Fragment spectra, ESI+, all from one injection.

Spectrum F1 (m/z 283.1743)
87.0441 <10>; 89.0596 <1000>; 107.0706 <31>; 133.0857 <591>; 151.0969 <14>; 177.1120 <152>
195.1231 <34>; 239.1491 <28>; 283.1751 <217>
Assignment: [M+H]+ of Hexaethylene glycol (C12H26O7); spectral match. C(COCCO)OCCOCCOCCOCCO. Compound class: Organooxygen compounds. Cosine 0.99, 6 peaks. Retention time: 102 s.
Fragment ions: 283.1751 C12H27O7+ precursor; 239.1491 C10H23O6+ (loss of C2H4O); 195.1231 C8H19O5+ (piece *OCCOCCOCCOCCO); 151.0969 C6H15O4+ (piece *OCCOCCOCCO); 89.0596 C4H9O2+ (piece *CCOCCO); 87.0441 C4H7O2+

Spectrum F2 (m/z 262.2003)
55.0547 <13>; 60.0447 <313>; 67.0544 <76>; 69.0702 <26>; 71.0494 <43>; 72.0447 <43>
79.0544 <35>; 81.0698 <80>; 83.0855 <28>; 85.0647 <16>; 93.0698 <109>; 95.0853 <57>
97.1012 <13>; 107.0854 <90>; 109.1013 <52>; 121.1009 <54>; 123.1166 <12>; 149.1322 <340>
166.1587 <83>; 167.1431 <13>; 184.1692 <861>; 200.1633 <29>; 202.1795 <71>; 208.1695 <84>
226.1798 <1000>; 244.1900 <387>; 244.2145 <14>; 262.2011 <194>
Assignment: Composition C13H28NO4+; not identified further. Retention time: 147 s.
Fragment ions: 262.2011 C13H28NO4+ precursor; 244.1900 C13H26NO3+ (loss of H2O); 226.1798 C13H24NO2+ (loss of 2 H2O); 208.1695 C13H22NO+ (loss of 3 H2O); 202.1795 C11H24NO2+ (loss of C2H4O2); 184.1692 C11H22NO+ (loss of C2H6O3); 166.1587 C11H20N+ (loss of C2H8O4); 149.1322 C11H17+; 121.1009 C9H13+; 109.1013 C8H13+; 107.0854 C8H11+; 95.0853 C7H11+; 93.0698 C7H9+; 81.0698 C6H9+; 72.0447 C3H6NO+; 71.0494 C4H7O+; 67.0544 C5H7+; 60.0447 C2H6NO+

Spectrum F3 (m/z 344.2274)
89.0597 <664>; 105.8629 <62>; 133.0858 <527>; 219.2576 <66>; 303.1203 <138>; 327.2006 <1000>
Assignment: Best structure, with high confidence: heptaethylene glycol, OCCOCCOCCOCCOCCOCCOCCO (C14H30O8, [M+NH4]+). Likely class: Organooxygen compounds. Retention time: 121 s.
Candidates for C14H30O8 [M+NH4]+, with the chance of each: heptaethylene glycol, OCCOCCOCCOCCOCCOCCOCCO: 0.92; none of these: 0.08
Fragment ions: 327.2006 C14H31O8+ (loss of NH3); 89.0597 C4H9O2+ (piece *CCOCCO)

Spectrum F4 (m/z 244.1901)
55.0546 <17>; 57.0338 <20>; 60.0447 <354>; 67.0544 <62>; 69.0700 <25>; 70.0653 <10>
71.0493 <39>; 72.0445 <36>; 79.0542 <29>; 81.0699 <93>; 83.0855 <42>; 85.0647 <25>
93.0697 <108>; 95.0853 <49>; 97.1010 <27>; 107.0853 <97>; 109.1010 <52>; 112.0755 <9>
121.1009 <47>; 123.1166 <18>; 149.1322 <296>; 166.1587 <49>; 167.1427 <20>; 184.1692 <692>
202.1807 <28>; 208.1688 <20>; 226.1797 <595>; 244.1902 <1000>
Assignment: Composition C13H26NO3+; not identified further. Retention time: 148 s.
Fragment ions: 244.1902 C13H26NO3+ precursor; 226.1797 C13H24NO2+ (loss of H2O); 202.1807 C11H24NO2+ (loss of C2H2O); 184.1692 C11H22NO+ (loss of C2H4O2); 166.1587 C11H20N+ (loss of C2H6O3); 149.1322 C11H17+ (loss of C2H9NO3); 121.1009 C9H13+; 109.1010 C8H13+; 107.0853 C8H11+; 95.0853 C7H11+; 93.0697 C7H9+; 83.0855 C6H11+; 81.0699 C6H9+; 79.0542 C6H7+; 72.0445 C3H6NO+; 71.0493 C4H7O+; 67.0544 C5H7+; 60.0447 C2H6NO+

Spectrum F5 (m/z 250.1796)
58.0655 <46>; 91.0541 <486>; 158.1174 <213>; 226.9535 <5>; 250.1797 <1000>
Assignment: C15H24NO2+; most likely C15H24NO2 as [M]+. No structure assigned. Likely class: Benzene and substituted derivatives. Retention time: 125 s.
Candidates for C15H24NO2 [M]+, with the chance of each: C[N+](C)(CCCCCC(=O)O)Cc1ccccc1 (in silico): 0.23; none of these: 0.77
Fragment ions: 250.1797 C15H24NO2+ precursor; 158.1174 C8H16NO2+ (loss of C7H8); 91.0541 C7H7+; 58.0655 C3H8N+

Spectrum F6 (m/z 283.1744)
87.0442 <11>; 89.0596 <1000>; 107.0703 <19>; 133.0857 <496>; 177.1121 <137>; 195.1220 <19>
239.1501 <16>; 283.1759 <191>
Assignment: Hexaethylene glycol, C12H26O7, [M+H]+, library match (level 2). SMILES OCCOCCOCCOCCOCCOCCO. (Organooxygen compounds). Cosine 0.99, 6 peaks. Retention time: 99 s.
Fragment ions: 283.1759 C12H27O7+ precursor; 195.1220 C8H19O5+ (piece *OCCOCCOCCOCCO); 89.0596 C4H9O2+ (piece *CCOCCO); 87.0442 C4H7O2+

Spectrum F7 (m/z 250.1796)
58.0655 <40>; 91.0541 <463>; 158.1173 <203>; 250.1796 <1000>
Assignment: C15H24NO2+; most likely C15H24NO2 as [M]+. No structure assigned. Likely class: Benzene and substituted derivatives. Retention time: 132 s.
Candidates for C15H24NO2 [M]+, with the chance of each: C[N+](C)(CCCCCC(=O)O)Cc1ccccc1 (in silico): 0.23; none of these: 0.77
Fragment ions: 250.1796 C15H24NO2+ precursor; 158.1173 C8H16NO2+ (loss of C7H8); 91.0541 C7H7+; 58.0655 C3H8N+

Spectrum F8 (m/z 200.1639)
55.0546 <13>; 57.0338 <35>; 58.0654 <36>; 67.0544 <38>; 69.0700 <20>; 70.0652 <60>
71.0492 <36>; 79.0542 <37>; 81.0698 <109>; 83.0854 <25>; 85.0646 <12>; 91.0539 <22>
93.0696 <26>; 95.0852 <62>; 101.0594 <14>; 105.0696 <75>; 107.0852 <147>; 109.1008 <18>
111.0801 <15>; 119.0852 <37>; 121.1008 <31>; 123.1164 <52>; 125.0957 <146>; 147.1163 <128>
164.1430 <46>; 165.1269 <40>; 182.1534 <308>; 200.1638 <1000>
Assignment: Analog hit: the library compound | CCCC(C)CC(CN)CC(=O)O | [M+H]+ | delta +12.0000 | +C. That gives C11H21NO2 ([M+H]+). The link is tentative. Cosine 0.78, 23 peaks. Retention time: 149 s.
Fragment ions: 200.1638 C11H22NO2+ precursor; 182.1534 C11H20NO+ (loss of H2O); 165.1269 C11H17O+ (loss of H2O + NH3); 164.1430 C11H18N+ (loss of 2 H2O); 147.1163 C11H15+ (loss of 2 H2O + NH3); 123.1164 C9H15+ (loss of C2H7NO2); 121.1008 C9H13+ (loss of C2H9NO2); 119.0852 C9H11+ (loss of C2H11NO2); 111.0801 C7H11O+ (loss of C4H11NO); 109.1008 C8H13+ (loss of C3H9NO2); 107.0852 C8H11+ (loss of C3H11NO2); 105.0696 C8H9+ (loss of C3H13NO2); 101.0594 C5H9O2+ (loss of C6H13N); 95.0852 C7H11+; 93.0696 C7H9+; 91.0539 C7H7+; 85.0646 C5H9O+; 83.0854 C6H11+; 81.0698 C6H9+; 79.0542 C6H7+; 71.0492 C4H7O+; 69.0700 C5H9+; 67.0544 C5H7+; 57.0338 C3H5O+; 55.0546 C4H7+

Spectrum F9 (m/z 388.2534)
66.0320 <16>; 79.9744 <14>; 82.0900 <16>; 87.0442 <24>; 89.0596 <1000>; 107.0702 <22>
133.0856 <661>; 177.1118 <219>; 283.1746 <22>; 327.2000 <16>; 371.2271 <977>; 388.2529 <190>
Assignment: Best structure, with high confidence: Octaethylene glycol, OCCOCCOCCOCCOCCOCCOCCOCCO (C16H34O9, [M+NH4]+). Likely class: Organooxygen compounds. Retention time: 142 s.
Candidates for C16H34O9 [M+NH4]+, with the chance of each: Octaethylene glycol, OCCOCCOCCOCCOCCOCCOCCOCCO: 0.92; none of these: 0.08
Fragment ions: 388.2529 C16H38NO9+ precursor; 371.2271 C16H35O9+ (loss of NH3); 89.0596 C4H9O2+ (piece *CCOCCO)

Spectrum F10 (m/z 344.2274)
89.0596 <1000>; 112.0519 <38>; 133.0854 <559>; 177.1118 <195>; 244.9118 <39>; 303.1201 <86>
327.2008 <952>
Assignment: Best structure, with high confidence: heptaethylene glycol, OCCOCCOCCOCCOCCOCCOCCO (C14H30O8, [M+NH4]+). Likely class: Organooxygen compounds. Retention time: 124 s.
Candidates for C14H30O8 [M+NH4]+, with the chance of each: heptaethylene glycol, OCCOCCOCCOCCOCCOCCOCCO: 0.94; none of these: 0.06
Fragment ions: 327.2008 C14H31O8+ (loss of NH3); 89.0596 C4H9O2+ (piece *CCOCCO)

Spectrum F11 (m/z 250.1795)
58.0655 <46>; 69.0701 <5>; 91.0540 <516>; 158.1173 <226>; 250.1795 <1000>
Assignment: C15H24NO2+; most likely C15H24NO2 as [M]+. No structure assigned. Likely class: Benzene and substituted derivatives. Retention time: 135 s.
Candidates for C15H24NO2 [M]+, with the chance of each: C[N+](C)(CCCCCC(=O)O)Cc1ccccc1 (in silico): 0.23; none of these: 0.77
Fragment ions: 250.1795 C15H24NO2+ precursor; 158.1173 C8H16NO2+ (loss of C7H8); 91.0540 C7H7+; 58.0655 C3H8N+

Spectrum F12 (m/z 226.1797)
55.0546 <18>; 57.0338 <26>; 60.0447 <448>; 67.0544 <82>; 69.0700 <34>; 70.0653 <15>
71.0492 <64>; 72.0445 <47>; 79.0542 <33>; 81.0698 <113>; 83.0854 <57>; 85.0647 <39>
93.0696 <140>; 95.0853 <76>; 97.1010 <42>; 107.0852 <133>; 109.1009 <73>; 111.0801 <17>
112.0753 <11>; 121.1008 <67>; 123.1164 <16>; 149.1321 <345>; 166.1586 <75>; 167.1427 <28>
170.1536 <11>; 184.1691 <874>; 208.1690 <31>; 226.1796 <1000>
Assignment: Composition C13H24NO2+; not identified further. Retention time: 147 s.
Fragment ions: 226.1796 C13H24NO2+ precursor; 184.1691 C11H22NO+ (loss of C2H2O); 166.1586 C11H20N+ (loss of C2H4O2); 149.1321 C11H17+ (loss of C2H7NO2); 121.1008 C9H13+; 109.1009 C8H13+; 107.0852 C8H11+; 97.1010 C7H13+; 95.0853 C7H11+; 93.0696 C7H9+; 85.0647 C5H9O+; 83.0854 C6H11+; 81.0698 C6H9+; 72.0445 C3H6NO+; 71.0492 C4H7O+; 67.0544 C5H7+; 60.0447 C2H6NO+

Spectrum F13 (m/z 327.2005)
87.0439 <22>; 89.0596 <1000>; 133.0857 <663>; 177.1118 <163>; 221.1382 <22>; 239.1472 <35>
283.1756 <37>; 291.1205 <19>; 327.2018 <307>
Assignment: Composition C14H31O8+; not identified further. Likely class: Organooxygen compounds. Retention time: 122 s.
Fragment ions: 327.2018 C14H31O8+ precursor; 89.0596 C4H9O2+

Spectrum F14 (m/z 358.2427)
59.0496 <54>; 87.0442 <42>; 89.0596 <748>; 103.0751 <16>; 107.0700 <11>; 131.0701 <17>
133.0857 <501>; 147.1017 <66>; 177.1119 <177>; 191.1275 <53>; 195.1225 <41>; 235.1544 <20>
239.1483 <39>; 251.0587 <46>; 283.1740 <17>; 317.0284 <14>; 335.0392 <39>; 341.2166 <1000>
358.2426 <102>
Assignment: C15H36NO8+; most likely C15H32O8 as [M+NH4]+. No structure assigned. Likely class: Organooxygen compounds. Retention time: 154 s.
Candidates for C15H32O8 [M+NH4]+, with the chance of each: COCCOCCOCCOCCOCCOCCOCCO: 0.45; OCCCOCCOCCOCCOCCOCCOCCO: 0.25; CC(O)COCCOCCOCCOCCOCCOCCO: 0.03; none of these: 0.27
Fragment ions: 358.2426 C15H36NO8+ precursor; 341.2166 C15H33O8+ (loss of NH3); 195.1225 C8H19O5+; 191.1275 C9H19O4+; 147.1017 C7H15O3+; 89.0596 C4H9O2+; 87.0442 C4H7O2+; 59.0496 C3H7O+

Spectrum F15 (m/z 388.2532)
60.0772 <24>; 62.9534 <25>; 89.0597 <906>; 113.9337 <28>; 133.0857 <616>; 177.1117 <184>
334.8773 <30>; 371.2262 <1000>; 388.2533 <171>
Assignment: Best structure, with high confidence: Octaethylene glycol, OCCOCCOCCOCCOCCOCCOCCOCCO (C16H34O9, [M+NH4]+). Likely class: Organooxygen compounds. Retention time: 148 s.
Candidates for C16H34O9 [M+NH4]+, with the chance of each: Octaethylene glycol, OCCOCCOCCOCCOCCOCCOCCOCCO: 0.92; none of these: 0.08
Fragment ions: 388.2533 C16H38NO9+ precursor; 371.2262 C16H35O9+ (loss of NH3); 89.0597 C4H9O2+ (piece *CCOCCO)

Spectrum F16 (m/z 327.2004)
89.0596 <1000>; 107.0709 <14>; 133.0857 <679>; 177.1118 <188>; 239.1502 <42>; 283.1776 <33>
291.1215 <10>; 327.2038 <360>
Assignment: Best structure, with high confidence: heptaethylene glycol, OCCOCCOCCOCCOCCOCCOCCO (C14H30O8, [M+H]+). Likely class: Organooxygen compounds. Retention time: 129 s.
Candidates for C14H30O8 [M+H]+, with the chance of each: heptaethylene glycol, OCCOCCOCCOCCOCCOCCOCCO: 0.98; none of these: 0.02
Fragment ions: 327.2038 C14H31O8+ precursor; 89.0596 C4H9O2+ (piece *CCOCCO)

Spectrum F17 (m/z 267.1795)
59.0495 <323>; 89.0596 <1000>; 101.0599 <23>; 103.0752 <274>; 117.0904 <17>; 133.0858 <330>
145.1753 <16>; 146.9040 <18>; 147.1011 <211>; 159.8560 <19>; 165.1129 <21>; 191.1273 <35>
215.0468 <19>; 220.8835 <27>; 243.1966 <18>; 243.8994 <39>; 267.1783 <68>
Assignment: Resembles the [M+H]+ spectrum of 2,5,8,11,14-Pentaoxahexadecan-16-ol (COCCOCCOCCOCCOCCO, m/z 253.1646); the precursor differs by +CH2. Likely C12H26O6, observed as [M+H]+. Most simply one more CH2 (methylated form or homolog), position undetermined. Treat the relationship as a lead only. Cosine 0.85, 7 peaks. Retention time: 142 s.
Fragment ions: 267.1783 C12H27O6+ precursor; 191.1273 C9H19O4+ (loss of C3H8O2); 147.1011 C7H15O3+; 117.0904 C6H13O2+; 103.0752 C5H11O2+; 101.0599 C5H9O2+; 89.0596 C4H9O2+; 59.0495 C3H7O+

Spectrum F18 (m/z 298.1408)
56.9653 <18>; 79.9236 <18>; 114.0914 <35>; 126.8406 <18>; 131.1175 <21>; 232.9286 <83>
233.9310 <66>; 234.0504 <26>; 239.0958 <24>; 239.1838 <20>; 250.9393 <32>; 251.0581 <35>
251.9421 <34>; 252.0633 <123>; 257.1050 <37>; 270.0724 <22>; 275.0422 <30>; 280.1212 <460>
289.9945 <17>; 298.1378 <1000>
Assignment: Unassigned. Retention time: 152 s.

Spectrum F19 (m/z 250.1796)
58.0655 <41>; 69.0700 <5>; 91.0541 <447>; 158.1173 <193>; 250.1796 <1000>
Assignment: C15H24NO2+; most likely C15H24NO2 as [M]+. No structure assigned. Likely class: Benzene and substituted derivatives. Retention time: 138 s.
Candidates for C15H24NO2 [M]+, with the chance of each: C[N+](C)(CCCCCC(=O)O)Cc1ccccc1 (in silico): 0.23; none of these: 0.77
Fragment ions: 250.1796 C15H24NO2+ precursor; 158.1173 C8H16NO2+ (loss of C7H8); 91.0541 C7H7+; 58.0655 C3H8N+

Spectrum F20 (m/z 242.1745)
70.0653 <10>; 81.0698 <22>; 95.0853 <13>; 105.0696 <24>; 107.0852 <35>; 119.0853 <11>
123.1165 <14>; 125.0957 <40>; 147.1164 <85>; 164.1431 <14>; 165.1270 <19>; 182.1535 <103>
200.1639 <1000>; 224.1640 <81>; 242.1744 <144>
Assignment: C13H24NO3+; most likely C13H23NO3 as [M+H]+. No structure assigned. Retention time: 150 s.
Fragment ions: 242.1744 C13H24NO3+ precursor; 224.1640 C13H22NO2+ (loss of H2O); 200.1639 C11H22NO2+ (loss of C2H2O); 182.1535 C11H20NO+ (loss of C2H4O2); 147.1164 C11H15+ (loss of C2H9NO3)

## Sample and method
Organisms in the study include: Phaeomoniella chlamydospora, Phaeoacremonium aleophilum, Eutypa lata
Acquired on: Q Exactive
Material: fungal culture extract
Data set: Fungal Siderophores
